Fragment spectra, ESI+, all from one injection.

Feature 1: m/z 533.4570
67.0542:42[C5H7+] 81.0700:285[C6H9+] 95.0853:396[C7H11+] 97.1019:82[C7H13+] 109.1016:199[C8H13+] 121.1014:86[C9H13+] 123.1171:107[C9H15+] 137.1327:94[C10H17+] 151.1475:68[C11H19+] 163.1478:35[C12H19+] 293.2478:50[C19H33O2+] 533.4560:999[C34H61O4+ (precursor)]
Interpretation: Level 4: C34H60O4 | [M+H]+. tR 770 s.

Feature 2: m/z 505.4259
67.0545:52[C5H7+] 81.0701:176[C6H9+] 95.0854:192[C7H11+] 104.1076:41 109.1011:145[C8H13+] 123.1166:100[C9H15+] 135.1163:81[C10H15+] 149.1325:64[C11H17+] 163.1474:32[C12H19+] 505.4250:999[C32H57O4+ (precursor)]
Interpretation: Ion formula C32H57O4+; adduct and structure open. (p = 0.95). tR 787 s.

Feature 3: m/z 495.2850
107.0491:133[C7H7O+] 109.1011:74[C8H13+] 145.0647:63[C10H9O+] 183.0770:96[C8H11N2O3+] 197.1649:999[C11H21N2O+] 477.2743:224[C29H37N2O4+ (loss of H2O)] 493.3987:364 495.2840:461[C29H39N2O5+ (precursor)]
Interpretation: Likely formula C29H38N2O5 ([M+H]+, ion C29H39N2O5+). (p = 0.96). tR 793 s.
Possible structures for C29H38N2O5 [M+H]+ (probability): Ikarugamycin epoxide, CCC1C(C)CC2C3CC4C=CC(O)=C5C(=O)NC(CCCNC(=O)C=CCC4C3C3OC3C12)C5=O, p=0.08; Xanthobaccin C, CCC1CC2CC3C4CC=CC(=O)NCCCC5NC(=O)C(=C5O)C(=O)C=CC4CC(=O)C3C2C1C, p=0.04; not listed, p=0.88

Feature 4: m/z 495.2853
107.0498:71[C7H7O+] 109.1011:42[C8H13+] 145.0645:48[C10H9O+] 183.0767:69[C8H11N2O3+] 197.1649:999[C11H21N2O+] 477.2747:149[C29H37N2O4+ (loss of H2O)] 493.4001:343 495.2844:343[C29H39N2O5+ (precursor)]
Interpretation: Likely formula C29H38N2O5 ([M+H]+, ion C29H39N2O5+). (p = 0.96). tR 794 s.
Possible structures for C29H38N2O5 [M+H]+ (probability): Ikarugamycin epoxide, CCC1C(C)CC2C3CC4C=CC(O)=C5C(=O)NC(CCCNC(=O)C=CCC4C3C3OC3C12)C5=O, p=0.08; Xanthobaccin C, CCC1CC2CC3C4CC=CC(=O)NCCCC5NC(=O)C(=C5O)C(=O)C=CC4CC(=O)C3C2C1C, p=0.04; not listed, p=0.88

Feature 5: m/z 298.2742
81.0702:107[C6H9+] 95.0858:111[C7H11+] 97.1012:55[C7H13+] 107.0854:50[C8H11+ (loss of C10H25NO2)] 121.1014:54[C9H13+ (loss of C9H23NO2)] 135.1169:55[C10H15+ (loss of C8H21NO2)] 281.2479:120[C18H33O2+ (loss of NH3)] 298.2739:999[C18H36NO2+ (precursor)]
Interpretation: Ion formula C18H36NO2+; adduct and structure open. Class: Organonitrogen compounds. (p = 1.00). tR 807 s.

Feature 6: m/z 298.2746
69.0700:82[C5H9+] 81.0701:147[C6H9+] 95.0858:151[C7H11+] 97.1015:77[C7H13+] 107.0855:62[C8H11+ (loss of C10H25NO2)] 121.1006:93[C9H13+ (loss of C9H23NO2)] 135.1176:43[C10H15+ (loss of C8H21NO2)] 279.2314:72 298.2740:999[C18H36NO2+ (precursor)]
Interpretation: Ion formula C18H36NO2+; adduct and structure open. (p = 1.00). tR 821 s.

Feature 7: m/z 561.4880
81.0705:170[C6H9+] 95.0856:202[C7H11+] 109.1010:125[C8H13+] 119.0855:43[C9H11+] 123.1163:78[C9H15+] 137.1331:91[C10H17+] 149.1321:63[C11H17+] 175.1488:31[C13H19+] 561.4877:999[C36H65O4+ (precursor)]
Interpretation: Ion formula C36H65O4+; adduct and structure open. (p = 1.00). tR 837 s.

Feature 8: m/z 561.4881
67.0541:28[C5H7+] 81.0700:172[C6H9+] 95.0857:229[C7H11+] 97.1013:51[C7H13+] 109.1015:127[C8H13+] 111.1166:27[C8H15+] 123.1167:77[C9H15+] 135.1174:62[C10H15+] 137.1329:68[C10H17+] 151.1483:44[C11H19+] 163.1484:32[C12H19+] 173.1323:33[C13H17+] 307.2626:29[C20H35O2+] 561.4870:999[C36H65O4+ (precursor)]
Interpretation: Ion formula C36H65O4+; adduct and structure open. (p = 1.00). tR 838 s.

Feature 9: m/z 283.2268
67.0545:41[C5H7+] 81.0703:131[C6H9+] 95.0855:132[C7H11+ (loss of C10H20O3)] 97.1012:80[C7H13+ (loss of C10H18O3)] 109.1012:112[C8H13+ (loss of C9H18O3)] 121.1011:107[C9H13+ (loss of C8H18O3)] 125.0961:486[C8H13O+ (loss of C9H18O2)] 135.1170:98[C10H15+ (loss of C7H16O3)] 149.0961:42[C10H13O+ (loss of C7H18O2)] 153.1275:62[C10H17O+ (loss of C7H14O2)] 205.1949:164[C15H25+ (loss of C2H6O3)] 233.1901:169[C16H25O+ (loss of CH6O2)] 251.2001:999[C16H27O2+ (loss of CH4O)]
Interpretation: Ion formula C17H31O3+; adduct and structure open. (p = 1.00). tR 857 s.

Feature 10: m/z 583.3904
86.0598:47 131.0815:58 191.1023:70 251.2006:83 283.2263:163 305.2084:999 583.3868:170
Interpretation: Unknown. tR 861 s.

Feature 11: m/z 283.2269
67.0547:79[C5H7+] 81.0702:298[C6H9+] 83.0857:139[C6H11+] 93.0701:303[C7H9+ (loss of C10H22O3)] 97.1017:187[C7H13+ (loss of C10H18O3)] 107.0856:238[C8H11+ (loss of C9H20O3)] 121.1010:155[C9H13+ (loss of C8H18O3)] 125.0961:709[C8H13O+ (loss of C9H18O2)] 133.1018:43[C10H13+ (loss of C7H18O3)] 135.1165:128[C10H15+ (loss of C7H16O3)] 149.1335:64[C11H17+ (loss of C6H14O3)] 153.1284:69[C10H17O+ (loss of C7H14O2)] 205.1949:174[C15H25+ (loss of C2H6O3)] 233.1897:185[C16H25O+ (loss of CH6O2)] 251.2009:999[C16H27O2+ (loss of CH4O)]
Interpretation: Ion formula C17H31O3+; adduct and structure open. (p = 1.00). tR 870 s.

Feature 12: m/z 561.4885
67.0544:40[C5H7+] 81.0702:158[C6H9+] 83.0856:48[C6H11+] 95.0855:232[C7H11+] 97.1014:53[C7H13+] 107.0853:59[C8H11+] 109.1014:149[C8H13+] 111.0805:22[C7H11O+] 121.1011:75[C9H13+] 123.1169:85[C9H15+] 133.1009:41[C10H13+] 135.1168:71[C10H15+] 137.1324:50[C10H17+] 147.1168:34[C11H15+] 149.1326:50[C11H17+] 151.1479:34[C11H19+] 161.1323:28[C12H17+] 163.1474:29[C12H19+] 165.1633:21[C12H21+] 173.1320:29[C13H17+] 175.1477:25[C13H19+] 177.1637:26[C13H21+] 182.0493:209 187.1480:22[C14H19+] 248.0956:29 293.2473:25[C19H33O2+] 529.4593:37[C35H61O3+ (loss of CH4O)] 561.4865:999[C36H65O4+ (precursor)]
Interpretation: Ion formula C36H65O4+; adduct and structure open. (p = 1.00). tR 875 s.
Possible structures for C36H66O5 [M+H-H2O]+ (probability): CCCCCCC(O)CC=CCCCCCCCC(=O)OC(=O)CCCCCCCC=CCC(O)CCCCCC, p=0.04; CCCCCC=CCC(CCCCCCCCC(=O)O)OC(CC=CCCCCC)CCCCCCCCC(=O)O, p=0.04; CCCCCCC(CC=CCCCCCCCC(=O)O)OC(CC=CCCCCCCCC(=O)O)CCCCCC, p=0.04; CCCCCCC(O)CC=CCCCCCCCC(=O)OC(CC=CCCCCCCCC(=O)O)CCCCCC, p=0.03; not listed, p=0.85

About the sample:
Organism: Pseudoalteromonas
Mass spectrometer: impact II
This injection: extract: Wet; strain: DL2-H1; medium: agar
Dataset: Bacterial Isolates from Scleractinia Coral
